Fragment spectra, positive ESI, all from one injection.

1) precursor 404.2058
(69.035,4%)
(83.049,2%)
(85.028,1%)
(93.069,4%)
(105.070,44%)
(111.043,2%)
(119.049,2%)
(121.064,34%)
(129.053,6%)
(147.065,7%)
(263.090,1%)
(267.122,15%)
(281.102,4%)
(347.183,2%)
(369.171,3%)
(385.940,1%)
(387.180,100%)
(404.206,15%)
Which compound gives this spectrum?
Likely formula C22H26O6 ([M+NH4]+, ion C22H30NO6+). Elutes at 0.5 min.
Candidates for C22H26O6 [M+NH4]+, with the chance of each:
- 0.47 Cc1ccc(C2OC3COC(c4ccc(C)cc4)OC3C(C(O)CO)O2)cc1
- 0.06 Cc1cccc(C2OC3COC(c4cccc(C)c4)OC3C(C(O)CO)O2)c1
- 0.05 Cc1ccccc1C1OC2COC(c3ccccc3C)OC2C(C(O)CO)O1
- 0.04 Cc1ccc(C2OCC(C3OC(c4ccc(C)cc4)OC3C(O)CO)O2)cc1
- 0.38 something else
Assigned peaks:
- 105.070: C8H9+
- 121.064: C8H9O+
- 129.053: C6H9O3+
- 147.065: C6H11O4+
- 267.122: C14H19O5+
- 387.180: C22H27O6+
- 404.206: precursor

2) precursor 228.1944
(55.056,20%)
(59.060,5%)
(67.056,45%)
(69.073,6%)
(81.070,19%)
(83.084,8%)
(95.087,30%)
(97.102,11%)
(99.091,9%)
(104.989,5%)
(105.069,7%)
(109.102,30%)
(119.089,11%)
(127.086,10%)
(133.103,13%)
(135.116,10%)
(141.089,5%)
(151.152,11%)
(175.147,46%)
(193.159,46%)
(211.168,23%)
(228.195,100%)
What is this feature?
The ion is C13H26NO2+. Elutes at 0.6 min.
Assigned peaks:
- 81.070: C6H9+
- 97.102: C7H13+
- 109.102: C8H13+
- 135.116: C10H15+
- 175.147: C13H19+
- 193.159: C13H21O+
- 211.168: C13H23O2+
- 228.195: precursor

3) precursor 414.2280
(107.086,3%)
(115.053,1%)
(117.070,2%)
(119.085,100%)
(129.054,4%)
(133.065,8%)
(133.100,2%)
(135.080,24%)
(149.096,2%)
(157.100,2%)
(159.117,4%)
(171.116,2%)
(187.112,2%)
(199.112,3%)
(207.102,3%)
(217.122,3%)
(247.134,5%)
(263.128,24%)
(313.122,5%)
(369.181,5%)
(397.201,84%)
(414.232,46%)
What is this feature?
The ion is C24H32NO5+. Elutes at 0.9 min.
Assigned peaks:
- 119.085: C9H11+
- 129.054: C6H9O3+
- 133.065: C9H9O+
- 135.080: C9H11O+
- 247.134: C15H19O3+
- 263.128: C15H19O4+
- 397.201: C24H29O5+
- 414.232: precursor

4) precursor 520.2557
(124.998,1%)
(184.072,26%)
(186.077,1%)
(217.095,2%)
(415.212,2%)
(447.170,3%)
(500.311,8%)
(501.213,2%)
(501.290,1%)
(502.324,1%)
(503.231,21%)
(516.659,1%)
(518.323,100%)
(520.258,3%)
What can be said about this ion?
No annotation. Elutes at 1.1 min.

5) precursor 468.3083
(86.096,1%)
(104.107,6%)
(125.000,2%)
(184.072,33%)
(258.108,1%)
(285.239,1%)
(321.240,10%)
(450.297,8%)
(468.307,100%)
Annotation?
LPC 14:0, C22H46NO7P, [M+H]+; lysophosphatidylcholine by its class-specific fragments. The spectrum gives chain length, not branching or attachment site. Elutes at 1.1 min.
Assigned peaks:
- 104.107: C5H14NO+
- 125.000: C2H6O4P+
- 184.072: C5H15NO4P+
- 321.240: C20H33O3+
- 450.297: C22H45NO6P+
- 468.307: precursor

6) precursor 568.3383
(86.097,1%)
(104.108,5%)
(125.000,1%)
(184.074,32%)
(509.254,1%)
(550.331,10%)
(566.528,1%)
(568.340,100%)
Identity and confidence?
lysophosphatidylcholine; LPC 22:6; C30H50NO7P; [M+H]+. Elutes at 1.3 min.
Assigned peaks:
- 104.108: C5H14NO+
- 125.000: C2H6O4P+
- 184.074: C5H15NO4P+
- 550.331: C30H49NO6P+
- 568.340: precursor

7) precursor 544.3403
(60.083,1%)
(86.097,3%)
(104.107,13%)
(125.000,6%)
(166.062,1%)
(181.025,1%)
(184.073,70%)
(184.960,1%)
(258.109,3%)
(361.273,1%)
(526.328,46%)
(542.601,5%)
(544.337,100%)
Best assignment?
lysophosphatidylcholine; LPC 20:4; C28H50NO7P; [M+H]+. Elutes at 1.3 min.
Assigned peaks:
- 86.097: C5H12N+
- 104.107: C5H14NO+
- 125.000: C2H6O4P+
- 184.073: C5H15NO4P+
- 258.109: C8H21NO6P+
- 526.328: C28H49NO6P+
- 544.337: precursor

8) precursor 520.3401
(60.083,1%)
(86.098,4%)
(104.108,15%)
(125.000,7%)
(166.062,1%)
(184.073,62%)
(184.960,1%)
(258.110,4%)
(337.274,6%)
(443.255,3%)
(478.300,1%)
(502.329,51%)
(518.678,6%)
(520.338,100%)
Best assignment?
Level 3: LPC 18:2 | C26H50NO7P | [M+H]+. The chain is known only by its carbons and double bonds. Elutes at 1.4 min.
Assigned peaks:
- 104.108: C5H14NO+
- 125.000: C2H6O4P+
- 184.073: C5H15NO4P+
- 258.110: C8H21NO6P+
- 337.274: C21H37O3+
- 443.255: C23H40O6P+
- 502.329: C26H49NO6P+
- 520.338: precursor

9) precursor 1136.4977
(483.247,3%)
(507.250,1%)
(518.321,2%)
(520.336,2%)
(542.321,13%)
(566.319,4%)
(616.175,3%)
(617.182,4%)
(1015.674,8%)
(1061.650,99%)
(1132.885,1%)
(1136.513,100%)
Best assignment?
Unassigned. Elutes at 1.5 min.

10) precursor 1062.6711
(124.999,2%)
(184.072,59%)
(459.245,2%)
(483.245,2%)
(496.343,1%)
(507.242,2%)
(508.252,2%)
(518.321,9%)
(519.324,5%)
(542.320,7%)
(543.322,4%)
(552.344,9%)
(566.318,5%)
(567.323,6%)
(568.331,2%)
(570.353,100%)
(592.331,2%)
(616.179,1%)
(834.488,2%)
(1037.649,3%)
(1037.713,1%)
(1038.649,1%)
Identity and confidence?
No annotation. Elutes at 1.5 min.

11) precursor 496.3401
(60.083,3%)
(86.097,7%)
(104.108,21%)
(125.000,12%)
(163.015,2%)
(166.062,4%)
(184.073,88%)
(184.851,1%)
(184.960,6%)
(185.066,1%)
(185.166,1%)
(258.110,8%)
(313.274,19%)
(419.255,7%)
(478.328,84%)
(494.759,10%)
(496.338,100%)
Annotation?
Fragments are those of a lysophosphatidylcholine. Mass fits LPC 16:0, C24H50NO7P, as [M+H]+. Elutes at 1.6 min.
Assigned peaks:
- 86.097: C5H12N+
- 104.108: C5H14NO+
- 125.000: C2H6O4P+
- 166.062: C5H13NO3P+
- 184.073: C5H15NO4P+
- 258.110: C8H21NO6P+
- 313.274: C19H37O3+
- 419.255: C21H40O6P+
- 478.328: C24H49NO6P+
- 496.338: precursor

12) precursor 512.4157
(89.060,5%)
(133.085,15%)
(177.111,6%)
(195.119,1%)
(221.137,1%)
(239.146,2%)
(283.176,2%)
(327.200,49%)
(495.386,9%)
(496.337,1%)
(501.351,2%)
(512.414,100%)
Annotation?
Likely formula C26H54O8 ([M+NH4]+, ion C26H58NO8+). Class: Organooxygen compounds. Elutes at 1.6 min.
Candidates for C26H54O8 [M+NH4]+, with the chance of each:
- 0.18 Dodecylheptaglycol, CCCCCCCCCCCCOCCOCCOCCOCCOCCOCCOCCO
- 0.07 CCCCCCCCCCC(C)OCCOCCOCCOCCOCCOCCOCCO (in silico)
- 0.06 CCCCCCCC(CCCC)OCCOCCOCCOCCOCCOCCOCCO
- 0.69 something else
Assigned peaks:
- 89.060: C4H9O2+
- 133.085: C6H13O3+
- 283.176: C12H27O7+
- 327.200: C14H31O8+
- 495.386: C26H55O8+
- 512.414: precursor

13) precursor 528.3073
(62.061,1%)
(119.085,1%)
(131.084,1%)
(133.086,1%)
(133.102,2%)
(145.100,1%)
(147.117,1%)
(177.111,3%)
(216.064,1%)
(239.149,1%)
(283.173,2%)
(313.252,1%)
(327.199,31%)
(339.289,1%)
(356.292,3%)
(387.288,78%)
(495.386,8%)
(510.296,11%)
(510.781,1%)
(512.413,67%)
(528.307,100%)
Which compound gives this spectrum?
Lipid: LPE 22:5 (C27H46NO7P, [M+H]+). Elutes at 1.6 min.
Assigned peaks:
- 387.288: C25H39O3+
- 510.296: C27H45NO6P+
- 528.307: precursor

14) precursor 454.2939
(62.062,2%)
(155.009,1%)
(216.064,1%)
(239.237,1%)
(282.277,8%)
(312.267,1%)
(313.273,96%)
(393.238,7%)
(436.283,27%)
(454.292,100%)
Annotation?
[M+H]+ of LPE 16:0, C21H44NO7P (rule-based lipid annotation). Elutes at 1.7 min.
Assigned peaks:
- 282.277: C18H36NO+
- 313.273: C19H37O3+
- 393.238: C19H38O6P+
- 436.283: C21H43NO6P+
- 454.292: precursor

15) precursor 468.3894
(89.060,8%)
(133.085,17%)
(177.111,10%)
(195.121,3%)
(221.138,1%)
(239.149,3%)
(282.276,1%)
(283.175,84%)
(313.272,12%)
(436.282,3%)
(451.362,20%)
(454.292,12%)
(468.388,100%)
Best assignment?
Likely formula C24H50O7 ([M+NH4]+, ion C24H54NO7+). Class: Organooxygen compounds. Elutes at 1.7 min.
Candidates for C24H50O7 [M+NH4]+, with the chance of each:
- 0.45 Hexaethylene glycol monododecyl ether, CCCCCCCCCCCCOCCOCCOCCOCCOCCOCCO
- 0.04 CCCCCCCCCCC(C)OCCOCCOCCOCCOCCOCCO (in silico)
- 0.03 CCCCCCCC(CCCC)OCCOCCOCCOCCOCCOCCO
- 0.48 something else
Assigned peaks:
- 283.175: C12H27O7+
- 451.362: C24H51O7+
- 468.388: precursor

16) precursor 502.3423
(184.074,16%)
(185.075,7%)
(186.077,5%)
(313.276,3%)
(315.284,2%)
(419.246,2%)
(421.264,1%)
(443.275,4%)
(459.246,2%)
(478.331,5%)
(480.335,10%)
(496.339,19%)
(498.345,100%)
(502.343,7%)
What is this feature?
Unassigned. Elutes at 1.8 min.

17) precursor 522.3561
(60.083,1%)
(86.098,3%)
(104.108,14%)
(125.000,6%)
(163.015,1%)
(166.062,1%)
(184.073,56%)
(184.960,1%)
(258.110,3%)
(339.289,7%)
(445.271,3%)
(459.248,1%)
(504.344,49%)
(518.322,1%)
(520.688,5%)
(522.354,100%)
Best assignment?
Lipid: LPC 18:1 (C26H52NO7P, [M+H]+). Elutes at 1.8 min.
Assigned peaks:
- 104.108: C5H14NO+
- 125.000: C2H6O4P+
- 184.073: C5H15NO4P+
- 258.110: C8H21NO6P+
- 339.289: C21H39O3+
- 445.271: C23H42O6P+
- 504.344: C26H51NO6P+
- 522.354: precursor

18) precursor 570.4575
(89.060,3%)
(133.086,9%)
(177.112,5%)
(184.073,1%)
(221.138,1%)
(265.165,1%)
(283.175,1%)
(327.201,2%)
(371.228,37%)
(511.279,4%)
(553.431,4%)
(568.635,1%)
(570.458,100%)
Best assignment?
Likely formula C29H60O9 ([M+NH4]+, ion C29H64NO9+). Class: Organooxygen compounds. Elutes at 1.9 min.
Candidates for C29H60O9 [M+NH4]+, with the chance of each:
- 0.23 CCCCCCCCCCCC(C)OCCOCCOCCOCCOCCOCCOCCOCCO
- 0.06 CCCCCCCCCCCCCOCCOCCOCCOCCOCCOCCOCCOCCO
- 0.03 CCCCCCC(CCCCCC)OCCOCCOCCOCCOCCOCCOCCOCCO (in silico)
- 0.68 something else
Assigned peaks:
- 89.060: C4H9O2+
- 133.086: C6H13O3+
- 177.112: C8H17O4+
- 327.201: C14H31O8+
- 371.228: C16H35O9+
- 553.431: C29H61O9+
- 570.458: precursor

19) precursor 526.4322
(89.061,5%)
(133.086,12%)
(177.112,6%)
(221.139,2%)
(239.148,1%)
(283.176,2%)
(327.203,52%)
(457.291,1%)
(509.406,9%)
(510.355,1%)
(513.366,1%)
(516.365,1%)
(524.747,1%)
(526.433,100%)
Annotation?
Likely formula C27H56O8 ([M+NH4]+, ion C27H60NO8+). Class: Organooxygen compounds. Elutes at 2.0 min.
Assigned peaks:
- 327.203: C14H31O8+
- 509.406: C27H57O8+
- 526.433: precursor

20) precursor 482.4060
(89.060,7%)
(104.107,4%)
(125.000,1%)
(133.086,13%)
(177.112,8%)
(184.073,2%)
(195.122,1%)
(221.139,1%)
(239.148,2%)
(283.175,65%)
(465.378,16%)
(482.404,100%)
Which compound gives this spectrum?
Likely formula C25H52O7 ([M+NH4]+, ion C25H56NO7+). Class: Organooxygen compounds. Elutes at 2.0 min.
Candidates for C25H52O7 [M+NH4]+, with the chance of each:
- 0.22 CCCCCCCCCCCCCOCCOCCOCCOCCOCCOCCO
- 0.10 CCCCCCCCCCCC(C)OCCOCCOCCOCCOCCOCCO (in silico)
- 0.68 something else
Assigned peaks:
- 283.175: C12H27O7+
- 465.378: C25H53O7+
- 482.404: precursor

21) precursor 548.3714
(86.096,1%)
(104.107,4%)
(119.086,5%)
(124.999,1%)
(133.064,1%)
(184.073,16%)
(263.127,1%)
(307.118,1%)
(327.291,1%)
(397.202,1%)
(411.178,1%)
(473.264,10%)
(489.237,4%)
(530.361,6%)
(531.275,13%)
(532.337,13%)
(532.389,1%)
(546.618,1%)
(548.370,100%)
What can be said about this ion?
lysophosphatidylcholine; LPC 20:2; C28H54NO7P; [M+H]+. Elutes at 2.0 min.
Assigned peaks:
- 104.107: C5H14NO+
- 119.086: C9H11+
- 124.999: C2H6O4P+
- 133.064: C9H9O+
- 184.073: C5H15NO4P+
- 263.127: C15H19O4+
- 327.291: C20H39O3+
- 530.361: C28H53NO6P+
- 532.337: C27H51NO7P+
- 548.370: precursor

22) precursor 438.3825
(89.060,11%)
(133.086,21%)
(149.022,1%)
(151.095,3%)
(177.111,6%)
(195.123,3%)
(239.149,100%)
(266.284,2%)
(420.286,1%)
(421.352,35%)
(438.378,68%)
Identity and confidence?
Likely formula C23H48O6 ([M+NH4]+, ion C23H52NO6+). Class: Organooxygen compounds. Elutes at 2.1 min.
Candidates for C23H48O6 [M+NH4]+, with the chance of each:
- 0.16 2-[2-[2-[2-(2-tridecoxyethoxy)ethoxy]ethoxy]ethoxy]ethanol, CCCCCCCCCCCCCOCCOCCOCCOCCOCCO
- 0.12 CCCCCCCCCCCC(C)OCCOCCOCCOCCOCCO (in silico)
- 0.72 something else
Assigned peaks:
- 239.149: C10H23O6+
- 421.352: C23H49O6+
- 438.378: precursor

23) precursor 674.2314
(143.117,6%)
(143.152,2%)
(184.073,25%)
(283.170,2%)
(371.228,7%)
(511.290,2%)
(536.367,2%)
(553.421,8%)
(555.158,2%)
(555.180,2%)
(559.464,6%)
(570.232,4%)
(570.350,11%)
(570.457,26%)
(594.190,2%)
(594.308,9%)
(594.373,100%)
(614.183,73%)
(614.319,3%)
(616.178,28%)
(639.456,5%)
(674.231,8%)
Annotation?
No annotation. Elutes at 2.1 min.

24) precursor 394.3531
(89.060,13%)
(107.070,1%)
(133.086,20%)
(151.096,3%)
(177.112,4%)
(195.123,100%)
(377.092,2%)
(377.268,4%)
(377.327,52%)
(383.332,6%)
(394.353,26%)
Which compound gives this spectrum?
Likely formula C21H44O5 ([M+NH4]+, ion C21H48NO5+). Class: Organooxygen compounds. Elutes at 2.2 min.
Candidates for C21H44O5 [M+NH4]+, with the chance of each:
- 0.26 2-[2-[2-(2-tridecoxyethoxy)ethoxy]ethoxy]ethanol, CCCCCCCCCCCCCOCCOCCOCCOCCO
- 0.03 2-[2-[2-[2-(11-methyldodecoxy)ethoxy]ethoxy]ethoxy]ethanol, CC(C)CCCCCCCCCCOCCOCCOCCOCCO
- 0.71 something else
Assigned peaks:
- 195.123: C8H19O5+
- 377.327: C21H45O5+
- 394.353: precursor

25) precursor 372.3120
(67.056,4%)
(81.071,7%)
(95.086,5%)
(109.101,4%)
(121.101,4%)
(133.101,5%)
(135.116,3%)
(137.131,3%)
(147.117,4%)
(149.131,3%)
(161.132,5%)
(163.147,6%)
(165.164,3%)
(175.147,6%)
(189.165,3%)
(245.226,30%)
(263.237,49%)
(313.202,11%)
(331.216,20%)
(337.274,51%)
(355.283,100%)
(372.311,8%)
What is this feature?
Lipid MG 18:2 (C21H38O4, [M+NH4]+); chains and positions are not fixed. Elutes at 2.2 min.
Assigned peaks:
- 81.071: C6H9+
- 95.086: C7H11+
- 121.101: C9H13+
- 133.101: C10H13+
- 161.132: C12H17+
- 175.147: C13H19+
- 245.226: C18H29+
- 263.237: C18H31O+
- 337.274: C21H37O3+
- 355.283: C21H39O4+
- 372.311: precursor

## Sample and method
Species: Mus musculus
Preparation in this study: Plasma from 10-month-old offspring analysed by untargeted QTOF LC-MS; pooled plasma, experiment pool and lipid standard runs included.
This injection: material: plasma; time: 10 months; treatment: maternal Western diet plus BPA
Project: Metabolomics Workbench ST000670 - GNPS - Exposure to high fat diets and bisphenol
